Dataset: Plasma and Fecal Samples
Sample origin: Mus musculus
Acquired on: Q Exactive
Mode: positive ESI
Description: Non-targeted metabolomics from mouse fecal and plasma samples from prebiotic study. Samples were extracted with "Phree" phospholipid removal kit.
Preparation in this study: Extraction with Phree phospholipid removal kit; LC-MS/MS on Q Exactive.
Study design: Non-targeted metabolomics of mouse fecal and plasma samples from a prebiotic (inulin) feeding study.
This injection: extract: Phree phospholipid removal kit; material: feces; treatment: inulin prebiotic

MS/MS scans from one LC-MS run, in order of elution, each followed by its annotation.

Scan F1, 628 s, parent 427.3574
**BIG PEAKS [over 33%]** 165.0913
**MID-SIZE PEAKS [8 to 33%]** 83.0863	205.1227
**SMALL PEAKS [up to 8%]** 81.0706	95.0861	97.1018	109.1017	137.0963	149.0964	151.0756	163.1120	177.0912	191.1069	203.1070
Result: Composition C29H47O2+; not identified further. Class: Prenol lipids.
Peak assignments: 205.1227 = C13H17O2+; 203.1070 = C13H15O2+; 191.1069 = C12H15O2+; 177.0912 = C11H13O2+; 165.0913 = C10H13O2+; 163.1120 = C11H15O+; 149.0964 = C10H13O+; 109.1017 = C8H13+; 97.1018 = C7H13+; 95.0861 = C7H11+; 83.0863 = C6H11+; 81.0706 = C6H9+

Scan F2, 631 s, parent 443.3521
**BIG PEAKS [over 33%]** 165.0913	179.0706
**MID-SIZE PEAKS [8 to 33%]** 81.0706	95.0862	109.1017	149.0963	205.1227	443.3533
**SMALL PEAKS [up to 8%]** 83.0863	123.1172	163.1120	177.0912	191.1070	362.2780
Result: Composition C29H47O3+; not identified further. Class: Prenol lipids.
Peak assignments: 443.3533 = precursor; 205.1227 = C13H17O2+; 191.1070 = C12H15O2+; 179.0706 = C10H11O3+; 177.0912 = C11H13O2+; 165.0913 = C10H13O2+; 163.1120 = C11H15O+; 149.0963 = C10H13O+; 123.1172 = C9H15+; 109.1017 = C8H13+; 95.0862 = C7H11+; 83.0863 = C6H11+; 81.0706 = C6H9+
Ranked candidates: 13'-carboxy-alpha-tocopherol, Cc1c(C)c2c(c(C)c1O)CCC(C)(CCCC(C)CCCC(C)CCCC(C)C(=O)O)O2 as [M+H-H2O]+: 14%; CC(C)=CCCC(C)=CCCC(C)=CCCC(C)(O)CCc1c(C)c(O)c(C)c(C)c1O as [M+H]+: 13%; none of these: 73%

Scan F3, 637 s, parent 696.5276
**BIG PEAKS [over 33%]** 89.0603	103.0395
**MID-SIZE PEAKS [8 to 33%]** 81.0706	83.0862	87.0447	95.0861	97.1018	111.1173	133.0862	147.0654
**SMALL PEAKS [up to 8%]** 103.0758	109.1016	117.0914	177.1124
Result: Ion C36H74NO11+, likely [M+NH4]+ of C36H70O11; structure open. Class: Carboxylic acids and derivatives.
Peak assignments: 177.1124 = C8H17O4+; 147.0654 = C6H11O4+; 133.0862 = C6H13O3+; 117.0914 = C6H13O2+; 111.1173 = C8H15+; 109.1016 = C8H13+; 103.0758 = C5H11O2+; 103.0395 = C4H7O3+; 97.1018 = C7H13+; 95.0861 = C7H11+; 89.0603 = C4H9O2+; 87.0447 = C4H7O2+; 83.0862 = C6H11+; 81.0706 = C6H9+
Ranked candidates for C36H70O11 [M+NH4]+: CCCCCCCCC=CCCCCCCCCOCCOCCOCCOCCOCCOCCOCCOCCOCC(=O)O (in silico): 17%; none of these: 83%

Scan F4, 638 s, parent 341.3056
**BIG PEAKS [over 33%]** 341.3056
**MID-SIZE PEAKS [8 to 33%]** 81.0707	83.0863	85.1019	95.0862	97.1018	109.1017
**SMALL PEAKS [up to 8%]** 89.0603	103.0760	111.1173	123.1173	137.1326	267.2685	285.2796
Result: Composition C21H41O3+; not identified further. Class: Glycerolipids.
Peak assignments: 341.3056 = precursor; 285.2796 = C18H37O2+ (C3H4O lost); 267.2685 = C18H35O+ (C3H6O2 lost); 137.1326 = C10H17+; 123.1173 = C9H15+; 111.1173 = C8H15+; 109.1017 = C8H13+; 103.0760 = C5H11O2+; 97.1018 = C7H13+; 95.0862 = C7H11+; 85.1019 = C6H13+; 83.0863 = C6H11+; 81.0707 = C6H9+

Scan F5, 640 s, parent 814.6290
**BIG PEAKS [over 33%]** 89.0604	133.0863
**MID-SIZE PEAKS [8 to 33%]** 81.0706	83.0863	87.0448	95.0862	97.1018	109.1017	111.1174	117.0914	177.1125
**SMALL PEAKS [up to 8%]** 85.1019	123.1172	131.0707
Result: Ion C42H88NO13+, likely [M+NH4]+ of C42H84O13; structure open. Class: Organooxygen compounds.
Peak assignments: 177.1125 = C8H17O4+; 133.0863 = C6H13O3+; 123.1172 = C9H15+; 117.0914 = C6H13O2+; 111.1174 = C8H15+; 109.1017 = C8H13+; 97.1018 = C7H13+; 95.0862 = C7H11+; 89.0604 = C4H9O2+; 87.0448 = C4H7O2+; 85.1019 = C6H13+; 83.0863 = C6H11+; 81.0706 = C6H9+
Ranked candidates for C42H84O13 [M+NH4]+: CCCCCCCCC=CCCCCCCCCOCCOCCOCCOCCOCCOCCOCCOCCOCCOCCOCCOCCO (in silico): 14%; none of these: 86%

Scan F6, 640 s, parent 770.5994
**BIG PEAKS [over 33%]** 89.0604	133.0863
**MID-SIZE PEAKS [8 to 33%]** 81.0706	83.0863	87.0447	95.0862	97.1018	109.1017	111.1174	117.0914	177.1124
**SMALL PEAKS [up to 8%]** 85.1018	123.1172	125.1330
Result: Ion C40H84NO12+, likely [M+NH4]+ of C40H80O12; structure open.
Peak assignments: 177.1124 = C8H17O4+; 133.0863 = C6H13O3+; 125.1330 = C9H17+; 123.1172 = C9H15+; 117.0914 = C6H13O2+; 111.1174 = C8H15+; 109.1017 = C8H13+; 97.1018 = C7H13+; 95.0862 = C7H11+; 89.0604 = C4H9O2+; 87.0447 = C4H7O2+; 85.1018 = C6H13+; 83.0863 = C6H11+; 81.0706 = C6H9+
Ranked candidates for C40H80O12 [M+NH4]+: CCCCCCCCC=CCCCCCCCCOCCOCCOCCOCCOCCOCCOCCOCCOCCOCCOCCO (in silico): 20%; none of these: 80%

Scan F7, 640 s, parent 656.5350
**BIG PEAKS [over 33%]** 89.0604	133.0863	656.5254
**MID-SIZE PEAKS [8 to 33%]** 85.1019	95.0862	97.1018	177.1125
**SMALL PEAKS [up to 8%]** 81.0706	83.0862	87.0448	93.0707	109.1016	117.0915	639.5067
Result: No annotation.

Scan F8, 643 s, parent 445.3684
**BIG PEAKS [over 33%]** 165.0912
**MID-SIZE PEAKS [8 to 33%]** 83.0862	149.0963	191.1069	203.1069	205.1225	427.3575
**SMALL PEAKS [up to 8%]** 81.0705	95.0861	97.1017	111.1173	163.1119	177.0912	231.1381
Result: Composition C29H49O3+; not identified further. Class: Prenol lipids.
Peak assignments: 427.3575 = C29H47O2+ (H2O lost); 231.1381 = C15H19O2+; 205.1225 = C13H17O2+; 203.1069 = C13H15O2+; 191.1069 = C12H15O2+; 177.0912 = C11H13O2+; 165.0912 = C10H13O2+; 163.1119 = C11H15O+; 149.0963 = C10H13O+; 111.1173 = C8H15+; 97.1017 = C7H13+; 95.0861 = C7H11+; 83.0862 = C6H11+; 81.0705 = C6H9+

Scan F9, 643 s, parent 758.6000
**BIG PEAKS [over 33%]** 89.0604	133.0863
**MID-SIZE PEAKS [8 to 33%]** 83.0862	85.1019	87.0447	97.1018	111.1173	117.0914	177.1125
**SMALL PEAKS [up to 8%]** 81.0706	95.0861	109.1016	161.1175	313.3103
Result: Ion C39H84NO12+, likely [M+NH4]+ of C39H80O12; structure open.
Peak assignments: 313.3103 = C20H41O2+; 177.1125 = C8H17O4+; 161.1175 = C8H17O3+; 133.0863 = C6H13O3+; 117.0914 = C6H13O2+; 111.1173 = C8H15+; 109.1016 = C8H13+; 97.1018 = C7H13+; 95.0861 = C7H11+; 89.0604 = C4H9O2+; 87.0447 = C4H7O2+; 85.1019 = C6H13+; 83.0862 = C6H11+; 81.0706 = C6H9+
Ranked candidates for C39H80O12 [M+NH4]+: CCCCCCCCCCCCOCC(C)OCC(C)OCC(C)OCC(C)OCC(C)OCCOCCOCCOCCOCCOCCO: 8%; CCCCCCCCCCCCCCCCCOCCOCCOCCOCCOCCOCCOCCOCCOCCOCCOCCO: 4%; none of these: 88%

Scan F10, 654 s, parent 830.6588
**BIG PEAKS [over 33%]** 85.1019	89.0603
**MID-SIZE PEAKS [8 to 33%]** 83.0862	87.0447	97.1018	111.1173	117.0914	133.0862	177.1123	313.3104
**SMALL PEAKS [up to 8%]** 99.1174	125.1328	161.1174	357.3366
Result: Ion C43H92NO13+, likely [M+NH4]+ of C43H88O13; structure open. Class: Organooxygen compounds.
Peak assignments: 357.3366 = C22H45O3+; 313.3104 = C20H41O2+; 177.1123 = C8H17O4+; 161.1174 = C8H17O3+; 133.0862 = C6H13O3+; 125.1328 = C9H17+; 117.0914 = C6H13O2+; 111.1173 = C8H15+; 99.1174 = C7H15+; 97.1018 = C7H13+; 89.0603 = C4H9O2+; 87.0447 = C4H7O2+; 85.1019 = C6H13+; 83.0862 = C6H11+

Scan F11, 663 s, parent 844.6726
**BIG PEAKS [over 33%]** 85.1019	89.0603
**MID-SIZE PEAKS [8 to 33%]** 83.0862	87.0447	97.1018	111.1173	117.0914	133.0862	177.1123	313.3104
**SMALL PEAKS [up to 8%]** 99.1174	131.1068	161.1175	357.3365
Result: Ion C44H94NO13+, likely [M+NH4]+ of C44H90O13; structure open. Class: Organooxygen compounds.
Peak assignments: 357.3365 = C22H45O3+; 313.3104 = C20H41O2+; 161.1175 = C8H17O3+; 131.1068 = C7H15O2+; 117.0914 = C6H13O2+; 111.1173 = C8H15+; 99.1174 = C7H15+; 97.1018 = C7H13+; 87.0447 = C4H7O2+; 85.1019 = C6H13+; 83.0862 = C6H11+
Ranked candidates for C44H90O13 [M+NH4]+: CCCCCCCCCCCCCCOCC(C)OCC(C)OCC(C)OCC(C)OCC(C)OCC(C)OCCOCCOCCOCCOCCOCCO: 11%; none of these: 89%

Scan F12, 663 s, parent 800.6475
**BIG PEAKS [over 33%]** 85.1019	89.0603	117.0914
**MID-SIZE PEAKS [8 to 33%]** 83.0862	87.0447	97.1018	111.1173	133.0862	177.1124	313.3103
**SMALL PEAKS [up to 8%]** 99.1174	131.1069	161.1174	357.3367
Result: Ion C42H90NO12+, likely [M+NH4]+ of C42H86O12; structure open.
Peak assignments: 357.3367 = C22H45O3+; 313.3103 = C20H41O2+; 161.1174 = C8H17O3+; 131.1069 = C7H15O2+; 117.0914 = C6H13O2+; 111.1173 = C8H15+; 99.1174 = C7H15+; 97.1018 = C7H13+; 87.0447 = C4H7O2+; 85.1019 = C6H13+; 83.0862 = C6H11+
Ranked candidates for C42H86O12 [M+NH4]+: CCCCCCCCCCCCCCOCC(C)OCC(C)OCC(C)OCC(C)OCC(C)OCC(C)OCCOCCOCCOCCOCCO: 25%; none of these: 75%

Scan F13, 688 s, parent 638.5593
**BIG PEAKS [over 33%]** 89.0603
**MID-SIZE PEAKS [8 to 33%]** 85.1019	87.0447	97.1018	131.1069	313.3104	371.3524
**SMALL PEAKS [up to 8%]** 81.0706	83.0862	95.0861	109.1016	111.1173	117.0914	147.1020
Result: Ion C35H76NO8+, likely [M+NH4]+ of C35H72O8; structure open. Class: Organooxygen compounds.
Peak assignments: 313.3104 = C20H41O2+; 147.1020 = C7H15O3+; 131.1069 = C7H15O2+; 117.0914 = C6H13O2+; 111.1173 = C8H15+; 109.1016 = C8H13+; 97.1018 = C7H13+; 95.0861 = C7H11+; 87.0447 = C4H7O2+; 85.1019 = C6H13+; 83.0862 = C6H11+; 81.0706 = C6H9+

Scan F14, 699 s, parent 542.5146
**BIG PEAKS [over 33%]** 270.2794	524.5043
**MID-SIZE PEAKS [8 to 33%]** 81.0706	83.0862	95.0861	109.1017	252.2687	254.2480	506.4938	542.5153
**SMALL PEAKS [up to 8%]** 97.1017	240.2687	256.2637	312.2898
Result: Ion C33H68NO4+, likely [M+H]+ of C33H67NO4; structure open. Class: Sphingolipids.
Peak assignments: 542.5153 = precursor; 524.5043 = C33H66NO3+ (H2O lost); 506.4938 = C33H64NO2+ (2 H2O lost); 312.2898 = C19H38NO2+; 270.2794 = C17H36NO+; 256.2637 = C16H34NO+; 254.2480 = C16H32NO+; 252.2687 = C17H34N+; 240.2687 = C16H34N+; 109.1017 = C8H13+; 97.1017 = C7H13+; 95.0861 = C7H11+; 83.0862 = C6H11+; 81.0706 = C6H9+

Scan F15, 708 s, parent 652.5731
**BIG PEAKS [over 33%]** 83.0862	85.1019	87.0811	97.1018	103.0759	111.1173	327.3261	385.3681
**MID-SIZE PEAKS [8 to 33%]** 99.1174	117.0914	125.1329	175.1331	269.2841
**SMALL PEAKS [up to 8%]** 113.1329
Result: Ion C36H78NO8+, likely [M+NH4]+ of C36H74O8; structure open. Class: Organooxygen compounds.
Peak assignments: 327.3261 = C21H43O2+; 269.2841 = C18H37O+; 175.1331 = C9H19O3+; 125.1329 = C9H17+; 117.0914 = C6H13O2+; 113.1329 = C8H17+; 111.1173 = C8H15+; 103.0759 = C5H11O2+; 99.1174 = C7H15+; 97.1018 = C7H13+; 87.0811 = C5H11O+; 85.1019 = C6H13+; 83.0862 = C6H11+
Ranked candidates for C36H74O8 [M+NH4]+: CCCCCCCCCCCCCCCCOCCOCC(C)OCC(C)OCC(C)OCC(C)OCC(C)OCC(C)O (in silico): 15%; CCCCCCCCCCCCCCCOCC(C)OCC(C)OCC(C)OCC(C)OCC(C)OCC(C)OCC(C)O (in silico): 3%; none of these: 82%

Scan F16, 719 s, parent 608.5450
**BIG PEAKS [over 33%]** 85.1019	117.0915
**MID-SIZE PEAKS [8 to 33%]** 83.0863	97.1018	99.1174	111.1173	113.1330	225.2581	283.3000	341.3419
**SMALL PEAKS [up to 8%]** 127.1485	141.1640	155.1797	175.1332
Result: Ion C34H74NO7+, likely [M+NH4]+ of C34H70O7; structure open. Class: Organooxygen compounds.
Peak assignments: 283.3000 = C19H39O+; 225.2581 = C16H33+; 175.1332 = C9H19O3+; 155.1797 = C11H23+; 141.1640 = C10H21+; 127.1485 = C9H19+; 117.0915 = C6H13O2+; 113.1330 = C8H17+; 111.1173 = C8H15+; 99.1174 = C7H15+; 97.1018 = C7H13+; 85.1019 = C6H13+; 83.0863 = C6H11+
Ranked candidates for C34H70O7 [M+NH4]+: CCCCCCCCCCCCCCCCOCC(C)OCC(C)OCC(C)OCC(C)OCC(C)OCC(C)O (in silico): 21%; none of these: 79%

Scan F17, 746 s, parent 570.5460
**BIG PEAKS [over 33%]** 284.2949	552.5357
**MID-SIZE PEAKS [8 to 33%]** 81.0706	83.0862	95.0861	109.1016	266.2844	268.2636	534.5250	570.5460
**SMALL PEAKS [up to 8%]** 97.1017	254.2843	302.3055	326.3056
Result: Ion C35H72NO4+, likely [M+H]+ of C35H71NO4; structure open. Class: Sphingolipids.
Peak assignments: 570.5460 = precursor; 552.5357 = C35H70NO3+ (H2O lost); 534.5250 = C35H68NO2+ (2 H2O lost); 326.3056 = C20H40NO2+; 302.3055 = C18H40NO2+; 284.2949 = C18H38NO+; 268.2636 = C17H34NO+; 266.2844 = C18H36N+; 254.2843 = C17H36N+; 109.1016 = C8H13+; 97.1017 = C7H13+; 95.0861 = C7H11+; 83.0862 = C6H11+; 81.0706 = C6H9+

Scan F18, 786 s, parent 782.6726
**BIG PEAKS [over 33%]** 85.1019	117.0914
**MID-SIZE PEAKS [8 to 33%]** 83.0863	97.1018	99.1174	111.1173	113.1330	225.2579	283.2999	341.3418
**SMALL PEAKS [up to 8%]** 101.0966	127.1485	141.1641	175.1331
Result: Ion C43H92NO10+, likely [M+NH4]+ of C43H88O10; structure open. Class: Organooxygen compounds.
Peak assignments: 341.3418 = C22H45O2+; 283.2999 = C19H39O+; 225.2579 = C16H33+; 175.1331 = C9H19O3+; 141.1641 = C10H21+; 127.1485 = C9H19+; 117.0914 = C6H13O2+; 113.1330 = C8H17+; 111.1173 = C8H15+; 101.0966 = C6H13O+; 99.1174 = C7H15+; 97.1018 = C7H13+; 85.1019 = C6H13+; 83.0863 = C6H11+
Ranked candidates for C43H88O10 [M+NH4]+: CCCCCCCCCCCCCCCCOCC(C)OCC(C)OCC(C)OCC(C)OCC(C)OCC(C)OCC(C)OCC(C)OCC(C)O (in silico): 19%; none of these: 81%

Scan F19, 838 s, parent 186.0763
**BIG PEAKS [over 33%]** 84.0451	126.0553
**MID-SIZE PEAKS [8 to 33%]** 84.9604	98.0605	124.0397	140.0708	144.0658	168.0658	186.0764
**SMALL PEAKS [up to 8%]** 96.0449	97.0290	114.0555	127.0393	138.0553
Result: Composition C8H12NO4+; not identified further.
Peak assignments: 186.0764 = precursor; 168.0658 = C8H10NO3+ (H2O lost); 144.0658 = C6H10NO3+ (C2H2O lost); 140.0708 = C7H10NO2+ (CH2O2 lost); 138.0553 = C7H8NO2+ (CH4O2 lost); 127.0393 = C6H7O3+ (C2H5NO lost); 126.0553 = C6H8NO2+ (C2H4O2 lost); 124.0397 = C6H6NO2+ (C2H6O2 lost); 114.0555 = C5H8NO2+ (C3H4O2 lost); 98.0605 = C5H8NO+ (C3H4O3 lost); 97.0290 = C5H5O2+ (C3H7NO2 lost); 96.0449 = C5H6NO+ (C3H6O3 lost); 84.0451 = C4H6NO+
Ranked candidates: CC(=O)NC1C2OCC(O2)C(O)C1O as [M+H-H2O]+: 6%; N-acetylglucosamine, CC(=O)NC1C(O)OC(CO)C(O)C1O as [M+H-2H2O]+: 5%; CC(=O)NC1=CC(O)C(CO)OC1O as [M+H-H2O]+: 3%; none of these: 86%

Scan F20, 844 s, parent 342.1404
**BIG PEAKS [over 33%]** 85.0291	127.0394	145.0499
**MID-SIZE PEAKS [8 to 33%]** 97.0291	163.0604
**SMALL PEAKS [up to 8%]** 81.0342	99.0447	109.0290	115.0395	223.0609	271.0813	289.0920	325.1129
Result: Ion C12H24NO10+, likely [M+NH4]+ of C12H20O10; structure open.
Peak assignments: 163.0604 = C6H11O5+; 145.0499 = C6H9O4+; 127.0394 = C6H7O3+; 109.0290 = C6H5O2+; 99.0447 = C5H7O2+; 97.0291 = C5H5O2+; 85.0291 = C4H5O2+
Ranked candidates for C12H20O10 [M+NH4]+: bis-fructose 2',1:2,1'-dianhydride, OCC1OC2(COC3(CO2)OC(CO)C(O)C3O)C(O)C1O: 11%; OCC1OC(O)C(O)C(O)C1OC1OC2COC(C2O)C1O: 10%; OCC1OC2OCC3(OCC(O)C(O)C3O)OC2C(O)C1O: 10%; OCC1OC2OC3C(OC(CO)C(O)C3O)OC2C(O)C1O: 10%; OCC1OC2OCC3(OC(CO)C(O)C3O)OC2C(O)C1O: 9%; none of these: 50%

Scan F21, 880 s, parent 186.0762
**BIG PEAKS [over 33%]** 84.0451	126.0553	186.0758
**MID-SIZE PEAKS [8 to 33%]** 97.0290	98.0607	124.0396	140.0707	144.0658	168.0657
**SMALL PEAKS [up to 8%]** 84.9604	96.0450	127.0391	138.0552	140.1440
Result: Composition C8H12NO4+; not identified further.
Peak assignments: 186.0758 = precursor; 168.0657 = C8H10NO3+ (H2O lost); 144.0658 = C6H10NO3+ (C2H2O lost); 140.0707 = C7H10NO2+ (CH2O2 lost); 138.0552 = C7H8NO2+ (CH4O2 lost); 127.0391 = C6H7O3+ (C2H5NO lost); 126.0553 = C6H8NO2+ (C2H4O2 lost); 124.0396 = C6H6NO2+ (C2H6O2 lost); 98.0607 = C5H8NO+ (C3H4O3 lost); 97.0290 = C5H5O2+ (C3H7NO2 lost); 96.0450 = C5H6NO+ (C3H6O3 lost); 84.0451 = C4H6NO+

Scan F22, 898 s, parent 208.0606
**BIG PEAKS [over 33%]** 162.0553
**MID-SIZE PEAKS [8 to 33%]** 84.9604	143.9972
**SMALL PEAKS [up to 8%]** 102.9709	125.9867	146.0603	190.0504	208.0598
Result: Ion C10H10NO4+, likely [M+H]+ of C10H9NO4; structure open. Class: Indoles and derivatives.
Peak assignments: 208.0598 = precursor; 190.0504 = C10H8NO3+ (H2O lost); 162.0553 = C9H8NO2+ (CH2O2 lost)
Ranked candidates for C10H9NO4 [M+H]+: 2-(6-hydroxy-2-oxo-1,3-dihydroindol-3-yl)acetic acid, O=C(O)CC1C(=O)Nc2cc(O)ccc21: 9%; 2-(7-hydroxy-2-oxo-1,3-dihydroindol-3-yl)acetic acid, O=C(O)CC1C(=O)Nc2c(O)cccc21: 6%; 2-(5-hydroxy-2-oxo-1,3-dihydroindol-3-yl)acetic acid, O=C(O)CC1C(=O)Nc2ccc(O)cc21 (in silico): 4%; 2-(5,6-dihydroxy-1H-indol-3-yl)acetic acid, O=C(O)Cc1c[nH]c2cc(O)c(O)cc12: 3%; none of these: 78%
